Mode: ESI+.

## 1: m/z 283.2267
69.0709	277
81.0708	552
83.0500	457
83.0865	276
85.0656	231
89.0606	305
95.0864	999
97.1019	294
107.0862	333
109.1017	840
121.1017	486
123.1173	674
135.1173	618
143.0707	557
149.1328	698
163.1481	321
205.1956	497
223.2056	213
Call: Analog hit: FA 16:1 | [M+H-H2O]+ | delta +46.0055 | +CH2O2. Ion formula C17H31O3+. The link is tentative. Eluted at 797 s.
Annotated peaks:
69.0709 C5H9+
81.0708 C6H9+
83.0500 C5H7O+
83.0865 C6H11+
85.0656 C5H9O+
95.0864 C7H11+
97.1019 C7H13+
107.0862 C8H11+
109.1017 C8H13+
121.1017 C9H13+
123.1173 C9H15+
135.1173 C10H15+
149.1328 C11H17+
163.1481 C12H19+

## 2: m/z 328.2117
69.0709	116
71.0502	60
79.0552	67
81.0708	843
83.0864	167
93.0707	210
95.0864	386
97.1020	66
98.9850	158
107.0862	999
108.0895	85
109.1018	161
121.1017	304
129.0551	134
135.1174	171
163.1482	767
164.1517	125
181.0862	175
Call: Ion formula C17H30NO5+; adduct and structure open. Eluted at 797 s.
Annotated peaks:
69.0709 C5H9+
71.0502 C4H7O+
79.0552 C6H7+
81.0708 C6H9+
83.0864 C6H11+
93.0707 C7H9+
95.0864 C7H11+
97.1020 C7H13+
107.0862 C8H11+
109.1018 C8H13+
121.1017 C9H13+
129.0551 C6H9O3+
135.1174 C10H15+
163.1482 C12H19+
181.0862 C10H13O3+

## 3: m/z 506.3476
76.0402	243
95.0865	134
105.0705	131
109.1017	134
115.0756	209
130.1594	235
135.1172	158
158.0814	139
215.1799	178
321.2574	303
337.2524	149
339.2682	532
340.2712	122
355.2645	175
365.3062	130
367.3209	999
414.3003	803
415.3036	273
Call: Likely formula C29H47NO6 ([M+H]+, ion C29H48NO6+). Class: Steroids and steroid derivatives. Eluted at 794 s.
Annotated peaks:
76.0402 C2H6NO2+
95.0865 C7H11+
105.0705 C8H9+
109.1017 C8H13+
115.0756 C6H11O2+
130.1594 C8H20N+
135.1172 C10H15+
158.0814 C7H12NO3+
215.1799 C16H23+
339.2682 C24H35O+
355.2645 C24H35O2+
365.3062 C23H41O3+
367.3209 C23H43O3+
414.3003 C26H40NO3+ (loss of C3H8O3)
Ranked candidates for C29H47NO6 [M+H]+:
8% CCC(=O)OC1CC2C(CCC3CC(O)CCC32C)C2CCC(C(C)CCC(=O)NCC(=O)O)C12C
8% CCC(=O)OC1CCC2(C)C(CCC3C2CC(O)C2(C)C(C(C)CCC(=O)NCC(=O)O)CCC32)C1 (in silico)
84% not listed

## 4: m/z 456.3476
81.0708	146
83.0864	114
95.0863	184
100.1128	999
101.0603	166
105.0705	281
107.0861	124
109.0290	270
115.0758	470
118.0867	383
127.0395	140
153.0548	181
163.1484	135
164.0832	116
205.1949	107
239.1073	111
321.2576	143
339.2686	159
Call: Ion formula probably C29H46NO3+. Eluted at 784 s.
Annotated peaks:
81.0708 C6H9+
83.0864 C6H11+
95.0863 C7H11+
100.1128 C6H14N+
101.0603 C5H9O2+
105.0705 C8H9+
107.0861 C8H11+
109.0290 C6H5O2+
115.0758 C6H11O2+
118.0867 C5H12NO2+
127.0395 C6H7O3+
153.0548 C8H9O3+
163.1484 C12H19+
164.0832 C10H12O2+•
205.1949 C15H25+
239.1073 C16H15O2+
321.2576 C24H33+
339.2686 C24H35O+

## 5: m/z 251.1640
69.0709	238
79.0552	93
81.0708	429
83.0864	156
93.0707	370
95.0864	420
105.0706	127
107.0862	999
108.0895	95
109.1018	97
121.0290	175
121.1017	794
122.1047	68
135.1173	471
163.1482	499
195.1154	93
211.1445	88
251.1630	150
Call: Likely formula C15H22O3 ([M+H]+, ion C15H23O3+). Eluted at 788 s.
Annotated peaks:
69.0709 C5H9+
79.0552 C6H7+
81.0708 C6H9+
83.0864 C6H11+
93.0707 C7H9+
95.0864 C7H11+
105.0706 C8H9+
107.0862 C8H11+
109.1018 C8H13+
121.0290 C7H5O2+
121.1017 C9H13+
135.1173 C10H15+
163.1482 C12H19+ (loss of C3H4O3)
251.1630 C15H23O3+ precursor

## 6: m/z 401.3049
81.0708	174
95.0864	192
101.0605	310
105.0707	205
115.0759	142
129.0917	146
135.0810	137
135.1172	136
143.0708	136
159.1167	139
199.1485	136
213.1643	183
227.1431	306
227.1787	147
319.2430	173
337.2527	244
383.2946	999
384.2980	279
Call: Ion formula C26H41O3+; adduct and structure open. Class: Steroids and steroid derivatives. Eluted at 796 s.
Annotated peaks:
81.0708 C6H9+
95.0864 C7H11+
101.0605 C5H9O2+
105.0707 C8H9+
115.0759 C6H11O2+
129.0917 C7H13O2+
135.0810 C9H11O+
135.1172 C10H15+
159.1167 C12H15+
199.1485 C15H19+
213.1643 C16H21+
227.1431 C16H19O+
319.2430 C24H31+ (loss of C2H10O3)
337.2527 C24H33O+ (loss of C2H8O2)
383.2946 C26H39O2+ (loss of H2O)

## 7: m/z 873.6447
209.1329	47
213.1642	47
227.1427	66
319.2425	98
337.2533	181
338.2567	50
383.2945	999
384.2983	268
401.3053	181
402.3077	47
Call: Ion formula C52H89O10+; adduct and structure open. Class: Steroids and steroid derivatives. Eluted at 788 s.
Annotated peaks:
209.1329 C16H17+
213.1642 C16H21+
227.1427 C16H19O+
319.2425 C24H31+
337.2533 C24H33O+
383.2945 C26H39O2+
401.3053 C26H41O3+
Ranked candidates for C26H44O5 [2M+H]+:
30% CCOC(=O)CCC(C)C1CCC2C3C(O)CC4CC(O)CCC4(C)C3CC(O)C12C
5% CCOC(=O)CCC(C)C1CCC2C3C(O)C(O)C4CC(O)CCC4(C)C3CCC12C
3% CCOC1CCC2(C)C(C1)CC(O)C1C2CC(O)C2(C)C(C(C)CCC(=O)O)CCC12
62% not listed

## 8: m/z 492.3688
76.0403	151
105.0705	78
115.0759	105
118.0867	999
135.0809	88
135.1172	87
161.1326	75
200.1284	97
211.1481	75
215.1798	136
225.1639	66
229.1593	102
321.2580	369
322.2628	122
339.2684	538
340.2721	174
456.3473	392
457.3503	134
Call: Likely formula C29H49NO5 ([M+H]+, ion C29H50NO5+). Class: Steroids and steroid derivatives. Eluted at 782 s.
Annotated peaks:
76.0403 C2H6NO2+
105.0705 C8H9+
115.0759 C6H11O2+
118.0867 C5H12NO2+
135.0809 C9H11O+
135.1172 C10H15+
161.1326 C12H17+
200.1284 C10H18NO3+
211.1481 C16H19+
215.1798 C16H23+
225.1639 C17H21+
229.1593 C16H21O+
456.3473 C29H46NO3+ (loss of 2 H2O)

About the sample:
Source: Fusarium fujikuroi
Instrument: Q Exactive
Run details: medium: high-nitrogen ICI medium (60 mM NH4NO3); material: culture extract; treatment: unconditioned medium control
Title: Fusarium
